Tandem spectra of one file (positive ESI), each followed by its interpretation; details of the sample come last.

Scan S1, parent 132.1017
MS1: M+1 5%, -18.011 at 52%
	69.071; 34
	84.045; 18
	85.048; 23
	86.060; 14
	86.097; 1000 (C5H12N+)
	87.100; 38
	88.005; 128
	88.022; 16
	89.002; 62
	90.055; 18
	97.010; 204
	98.007; 99
	106.015; 27
	107.013; 15
	111.020; 21
	115.964; 28
	117.960; 14
	132.102; 56 (C6H14NO2+ (precursor))
Call: C6H14NO2+; most likely C6H13NO2 as [M+H]+. No structure assigned. Retention 645 s. CE 30.
Possible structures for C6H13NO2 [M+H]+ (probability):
Leucine, CC(C)CC(N)C(=O)O 0.13
Isoleucine, CCC(C)C(N)C(=O)O 0.06
Norleucine, CCCCC(N)C(=O)O 0.04
none of these 0.77

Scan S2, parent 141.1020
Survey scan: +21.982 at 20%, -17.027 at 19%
	74.097; 21
	100.040; 19
	100.076; 1000 (C5H10NO+)
	101.079; 38
Call: Ion formula C7H13N2O+; adduct and structure open. Retention 682 s. CE 30.

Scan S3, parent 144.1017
	70.066; 105 (C4H8N+)
	71.050; 84 (C4H7O+)
	79.018; 55 (C5H3O+)
	81.034; 36
	84.045; 54 (C4H6NO+)
	85.029; 59 (C4H5O2+)
	88.024; 130
	98.060; 1000 (C5H8NO+)
	98.097; 136 (C6H12N+)
	99.044; 450 (C5H7O2+)
	102.055; 90 (C4H8NO2+)
	102.092; 137 (C5H12NO+)
	120.024; 38
	121.966; 251
	125.023; 39
	126.055; 42
	127.039; 84
	144.102; 337 (C7H14NO2+ (precursor))
Call: Ion formula C7H14NO2+; adduct and structure open. Retention 652 s. CE 30.

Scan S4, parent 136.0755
	55.019; 220 (C3H3O+)
	55.055; 175 (C4H7+)
	65.006; 176
	72.081; 162
	73.029; 271
	73.065; 212
	81.070; 495 (C6H9+)
	91.055; 1000 (C7H7+)
	93.070; 122 (C7H9+)
	94.040; 188
	94.065; 126 (C6H8N+)
	95.086; 309
	107.049; 828 (C7H7O+)
	107.086; 250
	109.065; 122 (C7H9O+)
	118.065; 268 (C8H8N+)
	119.016; 221
	119.036; 184
Call: Ion formula C8H10NO+; adduct and structure open. Possibly formed in the source. Retention 638 s. CE 30.

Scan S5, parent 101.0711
	56.050; 44 (C3H6N+)
	58.029; 246 (C2H4NO+)
	60.045; 1000 (C2H6NO+)
	61.040; 76
	69.034; 166
	74.061; 83 (C3H8NO+)
	82.066; 58
	85.029; 107
	98.060; 35
Call: Ion formula C4H9N2O+; adduct and structure open. Retention 671 s. CE 30.

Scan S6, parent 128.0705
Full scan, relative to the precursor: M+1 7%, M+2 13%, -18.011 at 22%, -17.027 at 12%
	55.055; 132 (C4H7+)
	57.045; 78
	57.071; 47 (C4H9+)
	69.070; 204 (C5H9+)
	73.065; 64 (C4H9O+)
	82.066; 752 (C5H8N+)
	83.050; 46 (C5H7O+)
	83.061; 157
	83.086; 64
	84.045; 312 (C4H6NO+)
	86.060; 168 (C4H8NO+)
	86.097; 128
	87.044; 48 (C4H7O2+)
	100.076; 254 (C5H10NO+)
	110.024; 81
	110.060; 172 (C6H8NO+)
	111.117; 45
	128.071; 1000 (C6H10NO2+ (precursor))
Call: Ion formula C6H10NO2+; adduct and structure open. Retention 650 s. CE 30.

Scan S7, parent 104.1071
	56.050; 13
	58.066; 1000 (C3H8N+)
	59.069; 23
	60.081; 109 (C3H10N+)
	61.011; 18
	69.034; 37
	86.060; 56
	87.044; 171
	95.049; 12
	104.107; 852 (C5H14NO+ (precursor))
Call: Ion formula C5H14NO+; adduct and structure open. Retention 654 s. CE 30.

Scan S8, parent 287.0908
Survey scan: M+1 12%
	66.886; 14
	76.039; 26
	113.035; 14
	113.097; 14
	131.049; 117 (C9H7O+)
	149.133; 17
	153.128; 18
	156.043; 22
	183.029; 1000 (C8H7O5+)
	184.032; 27
	186.016; 32
	243.158; 80
	287.091; 509 (C16H15O5+ (precursor))
Call: C16H15O5+; most likely C16H14O5 as [M+H]+. No structure assigned. Retention 653 s. CE 30.

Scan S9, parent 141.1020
	74.097; 21
	94.065; 11
	100.040; 21
	100.076; 1000 (C5H10NO+)
	101.079; 38
Call: Ion formula C7H13N2O+; adduct and structure open. Retention 658 s. CE 30.

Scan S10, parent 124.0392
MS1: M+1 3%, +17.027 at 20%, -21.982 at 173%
	56.965; 21
	69.034; 15 (C4H5O+)
	79.018; 21 (C5H3O+)
	80.050; 72 (C5H6N+)
	81.070; 28
	82.066; 78
	83.050; 14
	84.045; 154
	88.024; 46
	90.020; 36
	95.049; 31
	96.045; 263 (C5H6NO+)
	97.029; 61 (C5H5O2+)
	97.040; 17
	107.061; 30
	108.045; 14
	112.039; 48
	124.039; 1000 (C6H6NO2+ (precursor))
Call: Ion formula C6H6NO2+; adduct and structure open. Retention 667 s. CE 30.
Possible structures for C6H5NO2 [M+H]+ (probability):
nicotinic acid, O=C(O)c1cccnc1 0.30
none of these 0.70

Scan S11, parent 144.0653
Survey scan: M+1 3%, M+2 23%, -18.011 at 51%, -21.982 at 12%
	70.066; 121 (C4H8N+)
	71.050; 73 (C4H7O+)
	79.018; 99 (C5H3O+)
	84.045; 46 (C4H6NO+)
	85.029; 73 (C4H5O2+)
	88.024; 156
	97.029; 40
	98.060; 1000 (C5H8NO+)
	98.097; 145
	99.044; 432 (C5H7O2+)
	102.055; 111 (C4H8NO2+)
	102.092; 168
	120.024; 62
	121.966; 211
	125.023; 105
	126.055; 50 (C6H8NO2+)
	127.039; 73 (C6H7O3+)
	144.065; 364 (C6H10NO3+ (precursor))
Call: Ion formula C6H10NO3+; adduct and structure open. Retention 661 s. CE 30.

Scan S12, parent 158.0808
	55.935; 85
	70.066; 336 (C4H8N+)
	72.081; 342 (C4H10N+)
	84.045; 87 (C4H6NO+)
	95.086; 98
	112.076; 1000 (C6H10NO+)
	112.112; 211
	115.964; 115
	116.071; 308 (C5H10NO2+)
	117.960; 202
	118.086; 115
	125.002; 212
	130.065; 85
	135.970; 200
	140.070; 146 (C7H10NO2+)
	141.018; 123
	146.961; 130
	158.081; 609 (C7H12NO3+ (precursor))
Call: Ion formula C7H12NO3+; adduct and structure open. Retention 662 s. CE 30.
Possible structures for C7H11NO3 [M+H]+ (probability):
N-acetylproline, CC(=O)N1CCCC1C(=O)O 0.10
none of these 0.90

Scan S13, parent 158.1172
	55.935; 89
	70.066; 366 (C4H8N+)
	72.081; 344 (C4H10N+)
	95.086; 108 (C7H11+)
	112.076; 1000 (C6H10NO+)
	112.112; 259 (C7H14N+)
	115.964; 102
	116.071; 313 (C5H10NO2+)
	117.960; 206
	118.086; 145 (C5H12NO2+)
	125.003; 296
	128.951; 92
	133.974; 106
	135.970; 195
	140.070; 141
	141.018; 170
	146.961; 132
	158.116; 344 (C8H16NO2+ (precursor))
Call: C8H16NO2+; most likely C8H15NO2 as [M+H]+. No structure assigned. Retention 644 s. CE 30.

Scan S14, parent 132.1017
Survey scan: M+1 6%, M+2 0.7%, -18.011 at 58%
	69.070; 37
	84.045; 19
	85.048; 31
	86.061; 20
	86.097; 1000 (C5H12N+)
	87.100; 43
	88.005; 211
	89.002; 88
	90.055; 15
	97.010; 307
	98.007; 160
	106.015; 44
	107.013; 19
	111.020; 38
	112.018; 17
	115.964; 41
	117.960; 16
	132.102; 60 (C6H14NO2+ (precursor))
Call: C6H14NO2+; most likely C6H13NO2 as [M+H]+. No structure assigned. Class: Carboxylic acids and derivatives. Retention 670 s. CE 30.
Possible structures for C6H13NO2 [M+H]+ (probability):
Leucine, CC(C)CC(N)C(=O)O 0.13
Isoleucine, CCC(C)C(N)C(=O)O 0.06
Norleucine, CCCCC(N)C(=O)O 0.04
none of these 0.77

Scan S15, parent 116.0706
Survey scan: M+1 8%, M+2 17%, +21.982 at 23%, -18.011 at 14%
	59.050; 13
	60.045; 14
	70.029; 13
	70.066; 1000 (C4H8N+)
	71.069; 26
	72.028; 11
	72.045; 71 (C3H6NO+)
	74.061; 26
	74.097; 13
	87.045; 19
	98.060; 16
	116.071; 346 (C5H10NO2+ (precursor))
Call: Ion formula C5H10NO2+; adduct and structure open. Class: Carboxylic acids and derivatives. Retention 659 s. CE 30.

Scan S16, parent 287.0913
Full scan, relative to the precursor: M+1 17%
	57.071; 31
	71.086; 23
	102.092; 80
	113.035; 20
	116.071; 23
	123.117; 28
	131.049; 89 (C9H7O+)
	173.096; 19
	183.029; 1000 (C8H7O5+)
	184.031; 37
	185.095; 26
	186.016; 33
	227.142; 37
	236.193; 24
	240.939; 20
	270.279; 60
	271.281; 21
	287.091; 550 (C16H15O5+ (precursor))
Call: C16H15O5+; most likely C16H14O5 as [M+H]+. No structure assigned. Retention 681 s. CE 30.

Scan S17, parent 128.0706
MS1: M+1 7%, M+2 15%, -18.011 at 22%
	55.055; 105 (C4H7+)
	57.045; 83
	69.071; 197 (C5H9+)
	71.050; 50 (C4H7O+)
	82.066; 719 (C5H8N+)
	83.050; 56 (C5H7O+)
	83.061; 156
	83.086; 57
	84.045; 306 (C4H6NO+)
	85.007; 57
	86.060; 164 (C4H8NO+)
	86.097; 115
	87.044; 52 (C4H7O2+)
	100.076; 257 (C5H10NO+)
	110.024; 84
	110.060; 155 (C6H8NO+)
	111.117; 63
	128.071; 1000 (C6H10NO2+ (precursor))
Call: Ion formula probably C6H10NO2+. Retention 674 s. CE 30.

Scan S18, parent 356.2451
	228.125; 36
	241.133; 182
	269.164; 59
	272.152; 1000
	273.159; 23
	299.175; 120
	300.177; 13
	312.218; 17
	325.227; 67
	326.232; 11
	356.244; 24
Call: No confident match or formula. Retention 658 s. CE 30.

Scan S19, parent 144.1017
	70.066; 117 (C4H8N+)
	71.050; 76 (C4H7O+)
	79.018; 75 (C5H3O+)
	81.034; 39
	84.045; 42 (C4H6NO+)
	85.029; 67 (C4H5O2+)
	88.024; 117
	98.060; 1000 (C5H8NO+)
	98.097; 137 (C6H12N+)
	99.044; 457 (C5H7O2+)
	102.055; 98 (C4H8NO2+)
	102.092; 172 (C5H12NO+)
	120.024; 31
	121.966; 288
	125.024; 40
	126.055; 55
	127.039; 85
	144.102; 332 (C7H14NO2+ (precursor))
Call: Ion formula C7H14NO2+; adduct and structure open. Retention 676 s. CE 30.

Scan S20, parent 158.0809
	55.935; 85
	70.066; 358 (C4H8N+)
	72.081; 326 (C4H10N+)
	84.045; 103 (C4H6NO+)
	112.076; 1000 (C6H10NO+)
	112.112; 245
	115.964; 92
	116.071; 283 (C5H10NO2+)
	117.960; 222
	118.086; 109
	125.003; 299
	128.951; 87
	133.975; 101
	135.970; 181
	140.070; 163 (C7H10NO2+)
	141.018; 114
	146.961; 152
	158.081; 592 (C7H12NO3+ (precursor))
Call: Ion formula C7H12NO3+; adduct and structure open. Retention 638 s. CE 30.
Possible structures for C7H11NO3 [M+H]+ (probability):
N-acetylproline, CC(=O)N1CCCC1C(=O)O 0.10
none of these 0.90

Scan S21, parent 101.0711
	58.029; 286 (C2H4NO+)
	60.045; 1000 (C2H6NO+)
	61.040; 80
	69.034; 179
	74.061; 74 (C3H8NO+)
	82.065; 51
	85.029; 131
	98.060; 48
Call: Ion formula C4H9N2O+; adduct and structure open. Retention 647 s. CE 30.

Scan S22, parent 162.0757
	74.061; 559 (C3H8NO+)
	84.045; 320 (C4H6NO+)
	88.022; 239
	89.060; 285 (C4H9O2+)
	98.060; 324 (C5H8NO+)
	102.055; 314 (C4H8NO2+)
	116.071; 1000 (C5H10NO2+)
	117.055; 274 (C5H9O3+)
	118.065; 694
	120.066; 618 (C4H10NO3+)
	120.081; 491
	122.059; 252
	134.060; 557
	134.081; 661 (C5H12NO3+)
	139.982; 279
	144.065; 291 (C6H10NO3+)
	144.081; 289
	162.076; 646 (C6H12NO4+ (precursor))
Call: C6H12NO4+; most likely C6H11NO4 as [M+H]+. No structure assigned. Class: Carboxylic acids and derivatives. Retention 663 s. CE 30.

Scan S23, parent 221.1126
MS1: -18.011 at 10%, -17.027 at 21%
	72.045; 65 (C3H6NO+)
	90.055; 88 (C3H8NO2+)
	98.061; 39
	102.056; 43 (C4H8NO2+)
	104.107; 539 (C5H14NO+)
	116.071; 53 (C5H10NO2+)
	119.050; 35
	132.066; 60 (C5H10NO3+)
	140.071; 41 (C7H10NO2+)
	144.065; 98 (C6H10NO3+)
	157.974; 42
	162.076; 330 (C6H12NO4+)
	163.039; 44
	177.127; 58
	178.123; 48
	198.978; 41
	203.102; 1000 (C8H15N2O4+)
	204.106; 49
Call: C8H17N2O5+; most likely C8H16N2O5 as [M+H]+. No structure assigned. Retention 662 s. CE 30.
Possible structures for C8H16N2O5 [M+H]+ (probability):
5-amino-2-(2,3-dihydroxypropylamino)-5-oxopentanoic acid, NC(=O)CCC(NCC(O)CO)C(=O)O 0.08
CC(NC(CCC(N)=O)C(=O)O)C(O)O 0.06
none of these 0.86

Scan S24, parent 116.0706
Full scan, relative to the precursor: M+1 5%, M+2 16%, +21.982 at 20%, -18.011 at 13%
	59.050; 11
	70.029; 12
	70.066; 1000 (C4H8N+)
	71.069; 26
	72.028; 12
	72.045; 68 (C3H6NO+)
	74.061; 28
	74.097; 15
	87.044; 16
	88.076; 10
	98.060; 17
	116.071; 340 (C5H10NO2+ (precursor))
Call: Ion formula C5H10NO2+; adduct and structure open. Retention 683 s. CE 30.

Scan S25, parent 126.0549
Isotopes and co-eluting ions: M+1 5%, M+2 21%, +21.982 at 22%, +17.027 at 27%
	55.019; 67 (C3H3O+)
	56.050; 66 (C3H6N+)
	70.066; 92 (C4H8N+)
	71.050; 81 (C4H7O+)
	80.050; 286 (C5H6N+)
	81.034; 75 (C5H5O+)
	82.066; 192 (C5H8N+)
	84.045; 406 (C4H6NO+)
	84.081; 66
	86.060; 158
	98.060; 273 (C5H8NO+)
	99.044; 67 (C5H7O2+)
	108.045; 782 (C6H6NO+)
	109.029; 84 (C6H5O2+)
	109.040; 72
	109.101; 146
	110.024; 201 (C5H4NO2+)
	126.055; 1000 (C6H8NO2+ (precursor))
Call: Ion formula C6H8NO2+; adduct and structure open. Retention 667 s. CE 30.

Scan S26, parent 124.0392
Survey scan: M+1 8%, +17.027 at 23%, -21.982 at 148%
	56.966; 15
	79.018; 40 (C5H3O+)
	79.055; 20
	80.050; 84 (C5H6N+)
	81.015; 23
	81.070; 24
	82.066; 73
	84.045; 152
	88.024; 41
	90.020; 31
	95.049; 32
	96.045; 262 (C5H6NO+)
	97.029; 71 (C5H5O2+)
	97.040; 16
	97.048; 14
	107.061; 37
	112.039; 42
	124.039; 1000 (C6H6NO2+ (precursor))
Call: Ion formula C6H6NO2+; adduct and structure open. Retention 642 s. CE 30.
Possible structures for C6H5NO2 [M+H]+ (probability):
nicotinic acid, O=C(O)c1cccnc1 0.30
none of these 0.70

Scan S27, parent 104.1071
	56.050; 16
	58.066; 1000 (C3H8N+)
	59.069; 22
	60.081; 111 (C3H10N+)
	61.011; 20
	61.040; 11
	69.034; 41
	86.060; 66
	87.044; 160
	95.049; 13
	104.107; 961 (C5H14NO+ (precursor))
Call: Ion formula C5H14NO+; adduct and structure open. Class: Organonitrogen compounds. Retention 679 s. CE 30.

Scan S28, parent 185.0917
	70.066; 144 (C4H8N+)
	84.045; 141 (C4H6NO+)
	84.961; 113
	98.060; 490 (C5H8NO+)
	107.061; 104 (C6H7N2+)
	114.957; 126
	115.964; 131
	116.972; 211
	117.980; 420
	121.076; 105 (C7H9N2+)
	126.055; 275 (C6H8NO2+)
	132.966; 232
	140.071; 363 (C7H10NO2+)
	144.065; 1000 (C6H10NO3+)
	149.071; 292 (C8H9N2O+)
	161.970; 111
	167.081; 304 (C8H11N2O2+)
	185.093; 547 (C8H13N2O3+ (precursor))
Call: Ion formula C8H13N2O3+; adduct and structure open. Retention 655 s. CE 30.

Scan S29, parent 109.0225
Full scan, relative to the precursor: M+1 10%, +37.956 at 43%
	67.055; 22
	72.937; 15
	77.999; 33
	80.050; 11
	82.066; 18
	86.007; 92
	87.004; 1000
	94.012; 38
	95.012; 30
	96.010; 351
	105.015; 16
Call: No annotation. Retention 644 s. CE 30.

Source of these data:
Organism or sample type: Mus musculus
Instrument: Thermo Q Exactive Orbitrap
Strain: C57BL/6
Method: positive mode
Material: kidney
Time: day 21 after surgery
Treatment: sham surgery
Run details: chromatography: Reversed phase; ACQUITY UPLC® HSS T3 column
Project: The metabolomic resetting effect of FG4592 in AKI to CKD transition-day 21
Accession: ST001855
